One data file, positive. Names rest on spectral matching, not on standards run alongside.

dict(id="S1", pepmass=246.2060, z="1+", mz_array=np.array([246.2059,146.1172,106.0860,205.0095,102.0911,151.0724,176.9713,200.0910,81.0697,123.1166,187.1477,94.0285,95.0853,121.1011,224.0025,93.0698,147.1161,73.0284,133.1012,194.9828,109.1009,222.9743,85.0644,119.0853,135.1166,62.0601,159.1164,67.0543]), intensity_array=np.array([10000,3162,1692,1445,953,718,448,373,321,288,264,246,244,242,238,233,232,230,226,225,222,218,210,206,204,194,184,177]), annotation=["C13H28NO3+ (precursor)","C7H16NO2+","C4H12NO2+","","C5H12NO+","","","","C6H9+","C9H15+","","","C7H11+","","","C7H9+","","C3H5O2+","","","C8H13+","","C5H9O+","C9H11+","C10H15+","C2H8NO+","","C5H7+"])
Call: Ion formula C13H28NO3+; adduct and structure open. Confidence 0.93. Retention 0.5 min.

dict(id="S2", pepmass=346.2211, z="1+", mz_array=np.array([102.0912,346.2216,246.1332,123.1166,206.1017,81.0698,123.0440,109.1008,145.0490,189.0756,95.0490,84.0805,101.0231,62.0603,85.0645,128.1068,95.0854,247.1358,189.1633,155.0699]), intensity_array=np.array([10000,7192,5659,2377,1189,1152,1032,962,905,895,888,861,620,605,551,490,478,430,415,402]), annotation=["C5H12NO+","C17H32NO6+ (precursor)","C11H20NO5+","C9H15+","C8H16NO5+","C6H9+","C7H7O2+","C8H13+","C6H9O4+","C8H13O5+","C6H7O+","C5H10N+","C4H5O3+","C2H8NO+","C5H9O+","C7H14NO+","C7H11+","","C14H21+","C8H11O3+"])
Call: Ion C17H32NO6+, likely [M+H]+ of C17H31NO6; structure open. Confidence 0.99. Retention 0.7 min.
Chance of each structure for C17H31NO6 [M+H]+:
- CC1(C)CC(O)CC(C)(C)N1CCOC(=O)CCC(=O)OCCO (in silico) (0.16)
- COC(=O)CC(OCCN1C(C)(C)CC(O)CC1(C)C)C(=O)OC (0.03)
- something else (0.81)

dict(id="S3", pepmass=297.2412, z="1+", mz_array=np.array([81.0697,95.0854,279.2311,99.0803,71.0855,67.0542,109.1011,69.0698,97.1011,107.0854,83.0854,147.1165,93.0698,135.1166,121.1010,123.1166,125.0959,57.0701,183.1378,249.1087,261.2201,55.0544,256.2634,79.0541,243.2091,163.1479,100.0758,153.1271]), intensity_array=np.array([10000,8687,8052,7910,7549,6719,5200,4851,4558,3975,3621,3586,3572,3542,3396,3213,3022,2695,2544,2537,2479,2247,2001,1934,1810,1793,1726,1664]), annotation=["C6H9+","C7H11+","C18H31O2+","C6H11O+","C5H11+","C5H7+","C8H13+","C5H9+","C7H13+","C8H11+","C6H11+","","C7H9+","C10H15+","","C9H15+","C8H13O+","C4H9+","C11H19O2+","","C18H29O+","C4H7+","","C6H7+","","C12H19+","","C10H17O+"])
Call: Ion formula C18H33O3+; adduct and structure open. Confidence 1.00. Retention 0.5 min.

dict(id="S4", pepmass=293.1013, z="1+", mz_array=np.array([257.0802,275.0908,229.0856,201.0904,239.0693,288.0520,258.0835,213.0908,270.0420,211.0748,81.0698,95.0853,293.1015,231.1002,137.0596]), intensity_array=np.array([10000,3130,2585,872,831,801,770,634,549,526,504,473,438,427,407]), annotation=["C15H13O4+","C15H15O5+","C14H13O3+","C13H13O2+","C15H11O3+","","","C14H13O2+","","C14H11O2+","","","C15H17O6+ (precursor)","C14H15O3+",""])
Call: C15H16O6, [M+H]+: Altenuene or an isomer (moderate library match). COc1cc(O)c2c(c1)C1=CC(O)C(O)CC1(C)OC2=O. Class: Organoheterocyclic compounds / Benzopyrans. Retention 0.4 min.

dict(id="S5", pepmass=293.1014, z="1+", mz_array=np.array([257.0803,275.0909,229.0856,201.0907,288.0526,258.0838,239.0698,270.0421,293.1018,213.0909,211.0751,109.0647,95.0855,231.1012,197.0593,243.0652]), intensity_array=np.array([10000,2803,2542,922,879,826,776,681,563,550,517,469,430,417,415,405]), annotation=["C15H13O4+","C15H15O5+","C14H13O3+","C13H13O2+","","","C15H11O3+","","C15H17O6+ (precursor)","C14H13O2+","C14H11O2+","","","C14H15O3+","C13H9O2+",""])
Call: Level 3: C15H16O6 | [M+H]+ | Altenuene or isomer | COc1cc(O)c2c(c1)C1=CC(O)C(O)CC1(C)OC2=O. Compound class: Organoheterocyclic compounds / Benzopyrans. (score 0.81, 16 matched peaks). Retention 0.8 min.

dict(id="S6", pepmass=212.0914, z="1+", mz_array=np.array([57.0701,152.0702,170.0807,195.0769,165.0655,85.0646,128.0339,212.0911,194.0806,134.0597,153.0744,140.0703,156.0651,70.0650,140.0339]), intensity_array=np.array([10000,6143,2401,1461,1433,1404,1246,1052,876,654,616,534,495,483,476]), annotation=["C4H9+","C8H10NO2+","C8H12NO3+","","","C5H9O+","C5H6NO3+","C10H14NO4+ (precursor)","C10H12NO3+","C8H8NO+","","C7H10NO2+","C7H10NO3+","C4H8N+","C6H6NO3+"])
Call: Ion formula C10H14NO4+; adduct and structure open. Confidence 0.99. Retention 0.4 min.

dict(id="S7", pepmass=184.0965, z="1+", mz_array=np.array([184.0964,139.0752,155.0811,125.0595,167.0699,166.0858,127.0863,102.0912,140.0703,156.0845,157.0856,84.9595,142.0860,121.0646,97.0647,81.0697,121.1009,142.0495,86.0598,99.0551,153.0881,93.0697,113.9635,124.0754,151.0724,123.0551,111.0802,83.0490]), intensity_array=np.array([10000,3860,3367,3047,2275,1068,978,858,677,538,531,490,443,416,403,381,377,343,312,298,288,279,271,269,264,254,247,235]), annotation=["C9H14NO3+ (precursor)","C8H11O2+","","C7H9O2+","C9H11O3+","C9H12NO2+","","C5H12NO+","C7H10NO2+","","","","C7H12NO2+","C8H9O+","C6H9O+","C6H9+","","C6H8NO3+","C4H8NO+","","","C7H9+","","C7H10NO+","","","C7H11O+","C5H7O+"])
Call: Ion formula C9H14NO3+; adduct and structure open. Confidence 0.99. Retention 0.6 min.

dict(id="S8", pepmass=235.0960, z="1+", mz_array=np.array([217.0847,235.0951,158.0598,189.0907,191.0698,175.0745,161.0957,185.0594,146.0597,207.0643,174.0671,120.0805,218.0881,217.0488,190.0955,193.0490,211.9404,161.0599,179.1062,151.0384]), intensity_array=np.array([10000,7881,7422,4292,4102,3591,2247,1953,1564,1266,1201,912,797,561,548,543,506,462,420,412]), annotation=["C13H13O3+","C13H15O4+ (precursor)","","C12H13O2+","C11H11O3+","C11H11O2+","C11H13O+","C12H9O2+","","C11H11O4+","C11H10O2+•","","","","","C10H9O4+","","C10H9O2+","C11H15O2+","C8H7O3+"])
Call: Ion C13H15O4+, likely [M+H]+ of C13H14O4; structure open. Confidence 0.96. Retention 0.8 min.

dict(id="S9", pepmass=485.3578, z="1+", mz_array=np.array([102.0911,485.3570,184.1692,302.1961,385.2691,202.1070,84.0806,123.1164,128.1067]), intensity_array=np.array([10000,7090,5791,1144,1075,909,805,739,524]), annotation=["C5H12NO+","C26H49N2O6+ (precursor)","C11H22NO+","C15H28NO5+","C20H37N2O5+","C9H16NO4+","C5H10N+","C9H15+","C7H14NO+"])
Call: Ion C26H49N2O6+, likely [M+H]+ of C26H48N2O6; structure open. Class: Piperidines. Confidence 0.98. Retention 0.8 min.
Chance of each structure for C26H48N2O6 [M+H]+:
- CC1(C)CC(OC(=O)CCC(=O)OC2CC(C)(C)N(CCO)C(C)(C)C2)CC(C)(C)N1CCO (0.49)
- CCON1C(C)(C)CC(OC(=O)CCC(=O)OC2CC(C)(C)N(OCC)C(C)(C)C2)CC1(C)C (0.05)
- something else (0.46)

dict(id="S10", pepmass=113.0343, z="1+", mz_array=np.array([113.0342,70.0286,96.0078,95.0238,69.0334,68.0494,86.0598]), intensity_array=np.array([10000,2181,1295,342,217,132,105]), annotation=["C4H5N2O2+ (precursor)","C3H4NO+","C4H2NO2+","C4H3N2O+","","",""])
Call: Ion formula C4H5N2O2+; adduct and structure open. Class: Diazines. Confidence 1.00. Retention 0.3 min.

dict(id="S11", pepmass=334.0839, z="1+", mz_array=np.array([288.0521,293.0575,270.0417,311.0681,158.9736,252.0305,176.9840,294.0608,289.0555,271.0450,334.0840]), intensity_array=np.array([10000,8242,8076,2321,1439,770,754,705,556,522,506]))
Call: No annotation. Retention 0.7 min.

dict(id="S12", pepmass=235.0960, z="1+", mz_array=np.array([217.0854,235.0951,189.0906,175.0750,191.0698,161.0957,185.0594,207.0649,172.0965,174.0670,218.0885,211.9405,129.0697,217.0500,161.0592,193.0487,74.0599]), intensity_array=np.array([10000,7437,3748,3369,3352,1840,1760,1256,1091,1031,770,495,493,491,490,483,432]), annotation=["C13H13O3+","C13H15O4+ (precursor)","C12H13O2+","C11H11O2+","C11H11O3+","C11H13O+","C12H9O2+","C11H11O4+","","C11H10O2+•","","","C10H9+","","C10H9O2+","C10H9O4+",""])
Call: Ion C13H15O4+, likely [M+H]+ of C13H14O4; structure open. Confidence 0.82. Retention 0.6 min.

dict(id="S13", pepmass=281.2469, z="1+", mz_array=np.array([97.1010,69.0698,83.0853,245.2257,95.0853,81.0697,109.1009,263.2363,111.1166,57.0701,147.1164,133.1009,55.0544,161.1321,121.1009,67.0542,175.1478,123.1166,149.1321,119.0852,71.0855,135.1165,107.0853,93.0697,163.1477,151.1114,221.2257,165.1271]), intensity_array=np.array([10000,9683,9355,6855,6548,5942,4768,4512,4233,3884,3801,3618,3445,3157,2920,2732,2632,2605,2595,2546,2435,2299,2214,1799,1766,1718,1708,1700]), annotation=["C7H13+","C5H9+","C6H11+","C18H29+","C7H11+","C6H9+","C8H13+","C18H31O+","C8H15+","C4H9+","","","C4H7+","","","C5H7+","","C9H15+","C11H17+","C9H11+","C5H11+","C10H15+","C8H11+","C7H9+","C12H19+","C10H15O+","C16H29+","C11H17O+"])
Call: Ion formula C18H33O2+; adduct and structure open. Class: Fatty Acyls. Confidence 1.00. Retention 0.0 min.

dict(id="S14", pepmass=415.2333, z="1+", mz_array=np.array([58.0653,312.1699,256.1804,189.1017,171.1487,415.2323,132.0806,217.0966,302.1481,330.1806,199.1436,139.0724,238.1545,86.0964,358.2122,115.0866,119.0854,313.1734,188.0705]), intensity_array=np.array([10000,4128,2500,1863,1617,1345,1278,1224,1025,921,784,659,628,595,585,524,480,436,419]), annotation=["C3H8N+","C18H22N3O2+","C16H22N3+","C11H13N2O+","C9H19N2O+","C22H31N4O4+ (precursor)","C9H10N+","C12H13N2O2+","","C18H24N3O3+","C10H19N2O2+","","C12H20N3O2+","C5H12N+","C20H28N3O3+","C5H11N2O+","","","C11H10NO2+"])
Call: C22H30N4O4, seen as [M+H]+. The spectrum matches Tentoxin, CC(C)CC1NC(=O)C(C)N(C)C(=O)CNC(=O)C(=Cc2ccccc2)N(C)C1=O (MSI level 2). No standard was run, so an isomer is possible. Compound class: Carboxylic acids and derivatives. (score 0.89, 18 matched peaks). Retention 0.5 min.

dict(id="S15", pepmass=263.2363, z="1+", mz_array=np.array([263.2363,81.0697,95.0853,245.2258,109.1010,124.0391,67.0542,147.1165,133.1009,123.1166,121.1010,151.0749,119.0852,161.1318,245.1534,93.0696,105.0696,149.1321,107.0854,217.0491,135.1165,175.1476,166.0857,163.1477,165.1637,203.1062,138.0545,83.0854]), intensity_array=np.array([10000,7496,6868,6768,5239,4769,3669,3530,3186,2723,2377,1965,1955,1936,1918,1885,1862,1845,1831,1507,1492,1473,1448,1428,1399,1350,1347,1303]), annotation=["C18H31O+ (precursor)","C6H9+","C7H11+","C18H29+","C8H13+","","C5H7+","","","C9H15+","","","C9H11+","C12H17+","","C7H9+","C8H9+","C11H17+","C8H11+","","C10H15+","C13H19+","","C12H19+","C12H21+","","","C6H11+"])
Call: Ion formula C18H31O+; adduct and structure open. Class: Fatty Acyls. Confidence 1.00. Retention 0.5 min.

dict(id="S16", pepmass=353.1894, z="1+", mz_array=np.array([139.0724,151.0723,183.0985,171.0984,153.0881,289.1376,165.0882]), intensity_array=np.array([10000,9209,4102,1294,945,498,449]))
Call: No annotation. Retention 0.5 min.

dict(id="S17", pepmass=263.2364, z="1+", mz_array=np.array([263.2363,245.2258,95.0853,81.0697,109.1010,67.0542,123.1165,133.1009,147.1164,121.1009,149.1321,135.1165,161.1320,165.1634,107.0853,119.0853,175.1477,163.1477,93.0697,57.0700,83.0853,105.0697,217.0491,97.1010,137.1322,69.0698,189.1634,219.0648]), intensity_array=np.array([10000,6094,5181,4976,3806,2389,2084,1930,1857,1818,1544,1523,1521,1385,1383,1333,1237,1141,1132,1078,1006,917,904,850,844,816,766,732]), annotation=["C18H31O+ (precursor)","C18H29+","C7H11+","C6H9+","C8H13+","C5H7+","C9H15+","","","","C11H17+","C10H15+","C12H17+","C12H21+","C8H11+","C9H11+","C13H19+","C12H19+","C7H9+","C4H9+","C6H11+","C8H9+","","C7H13+","C10H17+","C5H9+","C14H21+",""])
Call: Ion formula C18H31O+; adduct and structure open. Class: Fatty Acyls. Confidence 1.00. Retention 0.0 min.

dict(id="S18", pepmass=415.2326, z="1+", mz_array=np.array([58.0653,312.1697,256.1801,171.1487,189.1018,217.0966,132.0804,415.2331,330.1804,119.0853,302.1490,199.1436,238.1543,86.0962,358.2114,313.1729,188.0701,115.0864,284.1755]), intensity_array=np.array([10000,5244,2734,1823,1661,1422,1240,1210,1143,974,970,936,837,655,621,600,575,472,409]), annotation=["C3H8N+","C18H22N3O2+","C16H22N3+","C9H19N2O+","C11H13N2O+","C12H13N2O2+","C9H10N+","C22H31N4O4+ (precursor)","C18H24N3O3+","","C16H20N3O3+","C10H19N2O2+","C12H20N3O2+","C5H12N+","C20H28N3O3+","","C11H10NO2+","C5H11N2O+","C17H22N3O+"])
Call: Putatively Tentoxin (C22H30N4O4, [M+H]+): CC(C)CC1NC(=O)C(C)N(C)C(=O)CNC(=O)C(=Cc2ccccc2)N(C)C1=O Regioisomers cannot be ruled out by MS2. Compound class: Carboxylic acids and derivatives. Retention 0.1 min.

dict(id="S19", pepmass=235.0959, z="1+", mz_array=np.array([217.0853,235.0956,191.0698,189.0905,175.0749,161.0957,185.0593,211.9401,207.0649,193.9295,174.0670,218.0890,217.0496,188.9239]), intensity_array=np.array([10000,7983,3677,3669,3467,1974,1689,1510,1276,1257,1097,687,552,482]), annotation=["C13H13O3+","C13H15O4+ (precursor)","C11H11O3+","C12H13O2+","C11H11O2+","C11H13O+","C12H9O2+","","C11H11O4+","","C11H10O2+•","","",""])
Call: Ion C13H15O4+, likely [M+H]+ of C13H14O4; structure open. Confidence 0.82. Retention 0.3 min.

dict(id="S20", pepmass=297.2418, z="1+", mz_array=np.array([279.2311,81.0697,95.0854,71.0854,99.0802,153.0405,179.0127,67.0542,109.1011,97.1011,69.0698,107.0853,261.0182,121.1010,147.1165,123.1166,83.0853,261.2215,196.9731,135.1165,93.0697,125.0959,214.9839,153.1274,152.0564,166.0723,183.1375,57.0701]), intensity_array=np.array([10000,9702,9141,8491,8218,7529,6938,5874,5767,4302,4246,3740,3618,3521,3413,3286,3257,3257,3176,3167,3137,3120,2462,2416,2379,2306,2292,2145]), annotation=["C18H31O2+","C6H9+","C7H11+","C5H11+","C6H11O+","","","C5H7+","C8H13+","C7H13+","C5H9+","C8H11+","","","","C9H15+","C6H11+","C18H29O+","","C10H15+","C7H9+","C8H13O+","","C10H17O+","","","C11H19O2+","C4H9+"])
Call: Ion formula C18H33O3+; adduct and structure open. Confidence 1.00. Retention 0.4 min.

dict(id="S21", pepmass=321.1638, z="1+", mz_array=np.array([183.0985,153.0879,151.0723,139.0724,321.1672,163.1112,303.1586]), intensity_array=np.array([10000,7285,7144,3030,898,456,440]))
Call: Not annotated. Retention 0.5 min.

dict(id="S22", pepmass=220.1187, z="1+", mz_array=np.array([136.0615,220.1178,120.0572,202.1077,175.0748,90.0547,185.0814,80.0260,201.1038,203.0691,191.0695,160.0749,201.0543,57.0702,123.1166,161.0588]), intensity_array=np.array([10000,5303,2235,1815,1093,954,713,673,625,578,494,479,466,461,443,442]), annotation=["C5H6N5+","C10H14N5O+ (precursor)","","C10H12N5+","","","C10H9N4+","","","","","","","C4H9+","",""])
Call: Ion formula C10H14N5O+; adduct and structure open. Class: Imidazopyrimidines. Confidence 1.00. Retention 0.7 min.

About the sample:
Sample origin: Alternaria
Instrument: Q Exactive
Time: 3 weeks
Extract: ethyl acetate
Material: fungal culture extract
Method: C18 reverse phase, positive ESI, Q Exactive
Title: Chemical and Genetic Fungal Diversity
Accession: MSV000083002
